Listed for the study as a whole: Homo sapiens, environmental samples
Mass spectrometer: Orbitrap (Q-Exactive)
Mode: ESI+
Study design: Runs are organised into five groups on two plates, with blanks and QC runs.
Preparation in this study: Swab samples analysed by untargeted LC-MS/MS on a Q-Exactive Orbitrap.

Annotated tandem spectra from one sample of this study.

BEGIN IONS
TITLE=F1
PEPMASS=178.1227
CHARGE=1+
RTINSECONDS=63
88.0230 3
91.0548 14 C7H7+ (loss of C4H9NO)
98.9857 3
119.0494 47 C8H7O+ (loss of C3H9N)
120.0544 4
147.0440 8
155.9750 4
161.0599 4
172.9523 5
174.9849 11
178.1226 100 C11H16NO+ (precursor)
END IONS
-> Composition C11H16NO+; not identified further.

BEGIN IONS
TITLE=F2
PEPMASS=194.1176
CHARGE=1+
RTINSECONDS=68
89.0602 8
107.0507 3
109.9588 2
133.0876 1
135.0441 48 C8H7O2+ (loss of C3H9N)
136.0475 5
141.9722 2
142.9799 2
170.9756 4
172.9546 2
190.9653 1
194.1176 100 C11H16NO2+ (precursor)
END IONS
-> Composition C11H16NO2+; not identified further.

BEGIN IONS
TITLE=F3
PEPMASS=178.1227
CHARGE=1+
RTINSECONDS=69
88.0230 3
91.0548 13 C7H7+ (loss of C4H9NO)
119.0494 46 C8H7O+ (loss of C3H9N)
120.0543 5
121.0663 2
147.0440 7
155.9770 3
161.0597 4
172.9529 5
174.9848 8
178.1227 100 C11H16NO+ (precursor)
END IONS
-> Composition C11H16NO+; not identified further.

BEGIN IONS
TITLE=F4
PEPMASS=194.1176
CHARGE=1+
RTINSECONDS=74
89.0602 7
107.0496 3 C7H7O+ (loss of C4H9NO)
109.9602 2
133.0875 2
135.0441 49 C8H7O2+ (loss of C3H9N)
136.0494 4
141.9724 2
142.9801 2
170.9733 4
172.9530 2
194.1176 100 C11H16NO2+ (precursor)
END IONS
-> Composition C11H16NO2+; not identified further.

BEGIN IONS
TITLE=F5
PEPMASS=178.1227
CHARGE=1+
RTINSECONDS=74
88.0231 2
91.0548 11 C7H7+ (loss of C4H9NO)
98.9852 2
119.0494 44 C8H7O+ (loss of C3H9N)
120.0529 5
147.0439 7
155.9771 3
161.0620 4
172.9525 5
174.9850 9
178.1226 100 C11H16NO+ (precursor)
END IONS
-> Composition C11H16NO+; not identified further.

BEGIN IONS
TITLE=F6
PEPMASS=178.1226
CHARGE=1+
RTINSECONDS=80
88.0231 2
91.0557 14
98.9857 3
119.0494 45 C8H7O+ (loss of C3H9N)
120.0540 3
121.0660 2 C8H9O+ (loss of C3H7N)
147.0442 6
155.9748 4
161.0619 3
172.9525 5
174.9874 9
178.1226 100 C11H16NO+ (precursor)
END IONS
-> Composition C11H16NO+; not identified further.

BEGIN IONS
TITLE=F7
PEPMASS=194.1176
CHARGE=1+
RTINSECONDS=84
89.0603 5
107.0495 4 C7H7O+ (loss of C4H9NO)
133.0859 2
135.0441 49 C8H7O2+ (loss of C3H9N)
136.0473 6
141.9710 2
170.9733 3
172.9530 2
194.1176 100 C11H16NO2+ (precursor)
END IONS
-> Composition C11H16NO2+; not identified further.

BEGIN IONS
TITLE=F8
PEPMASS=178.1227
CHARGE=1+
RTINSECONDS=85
88.0230 2
91.0557 12
98.9858 2
119.0494 47 C8H7O+ (loss of C3H9N)
120.0529 5
121.0667 2
147.0440 6
155.9769 2
161.0597 3
172.9549 3
174.9875 5
178.1226 100 C11H16NO+ (precursor)
END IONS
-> Composition C11H16NO+; not identified further.

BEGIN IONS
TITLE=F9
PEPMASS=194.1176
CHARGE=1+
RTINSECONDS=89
89.0602 6
107.0497 3 C7H7O+ (loss of C4H9NO)
109.9593 2
135.0441 48 C8H7O2+ (loss of C3H9N)
136.0473 5
141.9724 2
142.9802 2
170.9730 3
172.9529 2
194.1175 100 C11H16NO2+ (precursor)
END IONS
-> Composition C11H16NO2+; not identified further.

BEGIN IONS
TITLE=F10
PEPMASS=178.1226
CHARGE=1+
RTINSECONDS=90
91.0547 11 C7H7+ (loss of C4H9NO)
98.9846 3
119.0494 45 C8H7O+ (loss of C3H9N)
120.0544 4
121.0661 2
147.0459 5
155.9770 2
161.0621 2
172.9523 3
174.9874 5
178.1225 100 C11H16NO+ (precursor)
END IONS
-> Composition C11H16NO+; not identified further.

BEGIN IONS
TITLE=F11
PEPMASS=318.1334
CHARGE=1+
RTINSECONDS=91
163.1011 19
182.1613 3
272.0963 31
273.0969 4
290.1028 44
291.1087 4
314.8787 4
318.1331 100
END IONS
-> Not annotated.

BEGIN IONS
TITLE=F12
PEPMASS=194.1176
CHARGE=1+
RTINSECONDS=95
89.0603 7
107.0494 3 C7H7O+ (loss of C4H9NO)
133.0863 2
135.0441 47 C8H7O2+ (loss of C3H9N)
136.0475 5
170.9735 2
172.9526 2
194.1176 100 C11H16NO2+ (precursor)
END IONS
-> Composition C11H16NO2+; not identified further.

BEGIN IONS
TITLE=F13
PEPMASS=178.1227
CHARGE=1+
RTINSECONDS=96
88.0230 2
91.0548 12 C7H7+ (loss of C4H9NO)
98.9857 1
119.0494 45 C8H7O+ (loss of C3H9N)
120.0527 4
121.0664 2
147.0441 4
155.9768 2
161.0621 2
172.9529 4
174.9850 7
178.1226 100 C11H16NO+ (precursor)
END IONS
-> Composition C11H16NO+; not identified further.

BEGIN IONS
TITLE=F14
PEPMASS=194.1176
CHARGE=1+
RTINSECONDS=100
89.0602 6
107.0496 4 C7H7O+ (loss of C4H9NO)
135.0441 50 C8H7O2+ (loss of C3H9N)
136.0475 5
170.9730 3
194.1175 100 C11H16NO2+ (precursor)
END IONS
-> Composition C11H16NO2+; not identified further.

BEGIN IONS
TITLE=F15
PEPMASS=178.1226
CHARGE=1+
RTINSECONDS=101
88.0230 2
91.0546 11 C7H7+ (loss of C4H9NO)
98.9856 2
119.0494 43 C8H7O+ (loss of C3H9N)
120.0527 4
147.0439 5
155.9766 2
161.0620 2
172.9520 4
174.9849 6
178.1225 100 C11H16NO+ (precursor)
END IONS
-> Composition C11H16NO+; not identified further.

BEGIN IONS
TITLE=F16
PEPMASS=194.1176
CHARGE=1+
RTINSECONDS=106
89.0602 8
107.0496 4 C7H7O+ (loss of C4H9NO)
109.9601 2
135.0441 48 C8H7O2+ (loss of C3H9N)
136.0475 5
170.9754 2
172.9534 2
194.1176 100 C11H16NO2+ (precursor)
END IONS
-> Composition C11H16NO2+; not identified further.

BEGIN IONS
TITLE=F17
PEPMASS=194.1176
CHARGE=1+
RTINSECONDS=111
89.0602 5
107.0494 4 C7H7O+ (loss of C4H9NO)
109.9604 2
113.9655 2
133.0875 2
135.0441 51 C8H7O2+ (loss of C3H9N)
136.0476 5
170.9731 2
194.1175 100 C11H16NO2+ (precursor)
END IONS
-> Composition C11H16NO2+; not identified further.

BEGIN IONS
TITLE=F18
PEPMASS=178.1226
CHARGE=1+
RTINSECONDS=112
88.0230 2
91.0547 13 C7H7+ (loss of C4H9NO)
119.0494 47 C8H7O+ (loss of C3H9N)
120.0543 5
121.0662 1
147.0440 6
155.9770 2
161.0621 2
172.9529 3
174.9849 5
178.1226 100 C11H16NO+ (precursor)
END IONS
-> Composition C11H16NO+; not identified further.

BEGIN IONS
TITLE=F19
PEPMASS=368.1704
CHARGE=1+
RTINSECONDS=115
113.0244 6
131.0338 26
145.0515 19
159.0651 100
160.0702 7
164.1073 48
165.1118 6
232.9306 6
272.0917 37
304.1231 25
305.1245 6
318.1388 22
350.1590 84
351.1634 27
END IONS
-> No confident match or formula.

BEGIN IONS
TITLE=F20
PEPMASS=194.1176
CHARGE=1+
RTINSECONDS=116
89.0602 6
107.0507 4
109.9602 2
113.9652 2
133.0861 2
135.0441 47 C8H7O2+ (loss of C3H9N)
136.0475 4
170.9755 2
172.9547 2
194.1176 100 C11H16NO2+ (precursor)
END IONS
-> Composition C11H16NO2+; not identified further.

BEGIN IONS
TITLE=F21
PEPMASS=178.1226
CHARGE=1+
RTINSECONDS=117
88.0229 2
91.0557 14
98.9854 2
119.0494 48 C8H7O+ (loss of C3H9N)
120.0544 4
147.0441 5
155.9769 2
161.0615 2
172.9546 3
174.9851 5
178.1225 100 C11H16NO+ (precursor)
END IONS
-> Composition C11H16NO+; not identified further.

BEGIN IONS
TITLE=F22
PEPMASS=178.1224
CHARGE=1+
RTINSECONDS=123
88.0228 2
91.0547 14 C7H7+ (loss of C4H9NO)
98.9856 2
119.0493 45 C8H7O+ (loss of C3H9N)
120.0544 4
147.0440 6
155.9774 2
161.0618 3
172.9545 3
174.9875 5
178.1226 100 C11H16NO+ (precursor)
END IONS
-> Composition C11H16NO+; not identified further.

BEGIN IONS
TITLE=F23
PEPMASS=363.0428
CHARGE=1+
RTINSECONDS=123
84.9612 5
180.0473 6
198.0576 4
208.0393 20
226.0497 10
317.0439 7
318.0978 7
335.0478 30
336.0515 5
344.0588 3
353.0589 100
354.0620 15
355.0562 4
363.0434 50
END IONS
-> Unassigned.

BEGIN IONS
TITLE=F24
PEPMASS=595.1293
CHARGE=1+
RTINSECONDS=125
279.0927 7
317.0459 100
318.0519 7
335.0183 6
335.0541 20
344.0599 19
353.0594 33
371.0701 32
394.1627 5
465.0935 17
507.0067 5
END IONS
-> Not annotated.

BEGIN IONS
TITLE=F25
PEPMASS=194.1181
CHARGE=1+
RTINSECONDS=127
89.0602 13
107.0508 3
109.9602 3
113.9651 3
133.0862 4
135.0441 48 C8H7O2+ (loss of C3H9N)
136.0478 4
141.9722 3
142.9796 2
170.9728 4
172.9545 3
194.1175 100 C11H16NO2+ (precursor)
END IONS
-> Composition C11H16NO2+; not identified further.

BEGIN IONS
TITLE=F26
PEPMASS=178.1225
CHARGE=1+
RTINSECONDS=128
91.0548 12 C7H7+ (loss of C4H9NO)
119.0494 43 C8H7O+ (loss of C3H9N)
120.0542 3
147.0440 5
155.9770 2
161.0595 3
172.9524 3
174.9875 3
178.1226 100 C11H16NO+ (precursor)
END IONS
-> Composition C11H16NO+; not identified further.

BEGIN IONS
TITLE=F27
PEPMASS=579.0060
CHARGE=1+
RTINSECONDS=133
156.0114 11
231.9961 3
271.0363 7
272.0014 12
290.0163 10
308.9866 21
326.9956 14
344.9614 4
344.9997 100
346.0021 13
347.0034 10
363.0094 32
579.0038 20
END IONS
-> Unassigned.

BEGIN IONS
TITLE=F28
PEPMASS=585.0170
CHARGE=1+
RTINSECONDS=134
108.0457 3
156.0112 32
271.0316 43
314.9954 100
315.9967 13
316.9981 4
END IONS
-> No confident match or formula.

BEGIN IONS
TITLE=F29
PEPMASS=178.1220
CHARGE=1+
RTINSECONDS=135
88.0229 2
91.0547 14 C7H7+ (loss of C4H9NO)
119.0493 50 C8H7O+ (loss of C3H9N)
120.0541 5
121.0660 2
147.0438 6
161.0618 3
172.9544 3
174.9851 4
178.1225 100 C11H16NO+ (precursor)
END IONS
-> Composition C11H16NO+; not identified further.

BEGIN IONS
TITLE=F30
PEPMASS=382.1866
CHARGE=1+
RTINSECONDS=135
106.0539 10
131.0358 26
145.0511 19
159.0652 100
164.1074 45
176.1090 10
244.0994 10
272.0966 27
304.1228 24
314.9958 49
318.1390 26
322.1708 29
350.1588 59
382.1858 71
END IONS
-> Unassigned.

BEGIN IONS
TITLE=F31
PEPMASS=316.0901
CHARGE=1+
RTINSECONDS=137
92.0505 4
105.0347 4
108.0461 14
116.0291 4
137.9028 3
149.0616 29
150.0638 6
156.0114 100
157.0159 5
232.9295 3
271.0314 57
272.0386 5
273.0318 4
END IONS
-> Unknown.

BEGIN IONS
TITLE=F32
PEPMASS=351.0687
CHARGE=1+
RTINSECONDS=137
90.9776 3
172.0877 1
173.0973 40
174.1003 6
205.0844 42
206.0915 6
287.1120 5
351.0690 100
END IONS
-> Not annotated.

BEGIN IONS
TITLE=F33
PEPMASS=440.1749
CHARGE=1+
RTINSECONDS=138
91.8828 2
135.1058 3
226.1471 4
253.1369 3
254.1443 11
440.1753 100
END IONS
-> Not annotated.
